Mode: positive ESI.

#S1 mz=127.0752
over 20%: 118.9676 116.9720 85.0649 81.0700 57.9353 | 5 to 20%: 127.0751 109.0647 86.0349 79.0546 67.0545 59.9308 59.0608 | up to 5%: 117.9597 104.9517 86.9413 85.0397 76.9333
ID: Likely formula C7H10O2 ([M+H]+, ion C7H11O2+). Confidence 0.90. It comes off at 532 s.
Peaks: 67.0545: C5H7+ (C2H4O2 lost); 79.0546: C6H7+ (CH4O2 lost); 81.0700: C6H9+ (CH2O2 lost); 85.0649: C5H9O+ (C2H2O lost); 109.0647: C7H9O+ (H2O lost); 127.0751: C7H11O2+ precursor
Ranked candidates for C7H10O2 [M+H]+: CC1CC(C)C(=O)C1=O (0.33); 2-acetyl-2-methylcyclobutan-1-one, CC(=O)C1(C)CCC1=O (0.08); 1-(2-methylcyclopropyl)propane-1,2-dione, CC(=O)C(=O)C1CC1C (0.06); none of these (0.53)

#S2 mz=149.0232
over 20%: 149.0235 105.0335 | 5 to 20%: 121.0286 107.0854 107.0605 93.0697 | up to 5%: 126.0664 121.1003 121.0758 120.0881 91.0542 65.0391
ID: The ion is C8H5O3+. Confidence 0.98. It comes off at 544 s.
Peaks: 65.0391: C5H5+ (C3O3 lost); 105.0335: C7H5O+ (CO2 lost); 121.0286: C7H5O2+ (CO lost); 149.0235: C8H5O3+ precursor

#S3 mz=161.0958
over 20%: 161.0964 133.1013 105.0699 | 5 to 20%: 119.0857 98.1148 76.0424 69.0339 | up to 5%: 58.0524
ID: The ion is C11H13O+. Confidence 1.00. It comes off at 575 s.
Peaks: 69.0339: C4H5O+ (C7H8 lost); 105.0699: C8H9+ (C3H4O lost); 119.0857: C9H11+ (C2H2O lost); 133.1013: C10H13+ (CO lost); 161.0964: C11H13O+ precursor

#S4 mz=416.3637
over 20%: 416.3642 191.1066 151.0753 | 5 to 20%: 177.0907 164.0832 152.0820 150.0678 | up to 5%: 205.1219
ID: Unknown. It comes off at 593 s.

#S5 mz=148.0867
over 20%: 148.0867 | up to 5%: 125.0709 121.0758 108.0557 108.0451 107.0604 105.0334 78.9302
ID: The ion is C8H10N3+. Confidence 0.98. It comes off at 703 s.
Peaks: 107.0604: C6H7N2+ (C2H3N lost); 108.0557: C5H6N3+ (C3H4 lost); 121.0758: C7H9N2+ (HCN lost); 148.0867: C8H10N3+ precursor

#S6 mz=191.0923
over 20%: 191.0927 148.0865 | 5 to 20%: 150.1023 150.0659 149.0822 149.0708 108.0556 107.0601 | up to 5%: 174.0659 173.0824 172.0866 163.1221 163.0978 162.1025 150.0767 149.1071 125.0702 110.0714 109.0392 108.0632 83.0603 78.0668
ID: The ion is C9H11N4O+. Confidence 0.99. It comes off at 704 s.
Peaks: 83.0603: C4H7N2+; 107.0601: C6H7N2+ (C3H4N2O lost); 108.0556: C5H6N3+ (C4H5NO lost); 109.0392: C5H5N2O+ (C4H6N2 lost); 110.0714: C5H8N3+ (C4H3NO lost); 125.0702: C6H9N2O+ (C3H2N2 lost); 148.0865: C8H10N3+ (HNCO lost); 149.0708: C8H9N2O+ (CH2N2 lost); 149.0822: C7H9N4+ (C2H2O lost); 150.0659: C7H8N3O+ (C2H3N lost); 163.0978: C8H11N4+ (CO lost); 173.0824: C9H9N4+ (H2O lost); 174.0659: C9H8N3O+ (NH3 lost); 191.0927: C9H11N4O+ precursor

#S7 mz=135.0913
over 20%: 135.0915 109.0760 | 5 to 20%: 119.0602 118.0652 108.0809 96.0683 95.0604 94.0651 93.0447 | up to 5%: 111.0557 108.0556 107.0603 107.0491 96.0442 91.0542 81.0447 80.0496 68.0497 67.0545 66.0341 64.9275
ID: The ion is C8H11N2+. Confidence 1.00. It comes off at 706 s.
Peaks: 93.0447: C5H5N2+ (C3H6 lost); 94.0651: C6H8N+ (C2H3N lost); 95.0604: C5H7N2+ (C3H4 lost); 107.0603: C6H7N2+ (C2H4 lost); 108.0809: C7H10N+ (HCN lost); 109.0760: C6H9N2+ (C2H2 lost); 118.0652: C8H8N+ (NH3 lost); 119.0602: C7H7N2+ (CH4 lost); 135.0915: C8H11N2+ precursor

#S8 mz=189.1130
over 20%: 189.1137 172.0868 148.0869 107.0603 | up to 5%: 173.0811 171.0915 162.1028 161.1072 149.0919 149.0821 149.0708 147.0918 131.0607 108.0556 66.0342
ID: The ion is C10H13N4+. Possibly formed in the source. Confidence 0.99. It comes off at 707 s.
Peaks: 66.0342: C4H4N+; 107.0603: C6H7N2+ (C4H6N2 lost); 108.0556: C5H6N3+ (C5H7N lost); 147.0918: C9H11N2+ (CH2N2 lost); 148.0869: C8H10N3+ (C2H3N lost); 149.0821: C7H9N4+ (C3H4 lost); 162.1028: C9H12N3+ (HCN lost); 172.0868: C10H10N3+ (NH3 lost); 189.1137: C10H13N4+ precursor

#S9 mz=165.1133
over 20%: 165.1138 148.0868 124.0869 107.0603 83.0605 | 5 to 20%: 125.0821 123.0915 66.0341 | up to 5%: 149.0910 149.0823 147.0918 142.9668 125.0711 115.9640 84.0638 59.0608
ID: The ion is C8H13N4+. Confidence 1.00. It comes off at 708 s.
Peaks: 59.0608: C2H7N2+; 66.0341: C4H4N+ (C4H9N3 lost); 83.0605: C4H7N2+ (C4H6N2 lost); 107.0603: C6H7N2+ (C2H6N2 lost); 123.0915: C7H11N2+ (CH2N2 lost); 124.0869: C6H10N3+ (C2H3N lost); 125.0821: C5H9N4+ (C3H4 lost); 148.0868: C8H10N3+ (NH3 lost); 149.0823: C7H9N4+ (CH4 lost); 165.1138: C8H13N4+ precursor

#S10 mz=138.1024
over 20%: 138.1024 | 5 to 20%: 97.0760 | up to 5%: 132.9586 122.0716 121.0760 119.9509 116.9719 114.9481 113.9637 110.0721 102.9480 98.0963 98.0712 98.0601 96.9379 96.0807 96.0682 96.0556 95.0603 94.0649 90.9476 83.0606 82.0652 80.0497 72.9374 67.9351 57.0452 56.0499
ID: The ion is C7H12N3+. Confidence 0.99. It comes off at 708 s.
Peaks: 56.0499: C3H6N+ (C4H6N2 lost); 57.0452: C2H5N2+ (C5H7N lost); 80.0497: C5H6N+ (C2H6N2 lost); 82.0652: C5H8N+ (C2H4N2 lost); 83.0606: C4H7N2+ (C3H5N lost); 94.0649: C6H8N+ (CH4N2 lost); 95.0603: C5H7N2+ (C2H5N lost); 96.0556: C4H6N3+ (C3H6 lost); 96.0807: C6H10N+ (CH2N2 lost); 97.0760: C5H9N2+ (C2H3N lost); 98.0712: C4H8N3+ (C3H4 lost); 98.0963: C6H12N+ (CN2 lost); 110.0721: C5H8N3+ (C2H4 lost); 121.0760: C7H9N2+ (NH3 lost); 122.0716: C6H8N3+ (CH4 lost); 138.1024: C7H12N3+ precursor

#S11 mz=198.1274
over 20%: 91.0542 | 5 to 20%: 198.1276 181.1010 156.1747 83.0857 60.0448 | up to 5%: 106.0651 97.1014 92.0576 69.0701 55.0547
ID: The ion is C14H16N+. Likely class: Benzene and substituted derivatives. Confidence 1.00. It comes off at 708 s.
Peaks: 83.0857: C6H11+; 91.0542: C7H7+; 181.1010: C14H13+ (NH3 lost); 198.1276: C14H16N+ precursor

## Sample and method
Sample origin: Homo sapiens
Instrument: Q Exactive
Material: stool
Extract: ethanol-water (9:1)
Method: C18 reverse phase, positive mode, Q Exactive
Time: visit 2
Treatment: baseline (normal sleep)
Study: ONR Primary - Stool
Tags: metabolomics, GNPS, Humans, Sleep
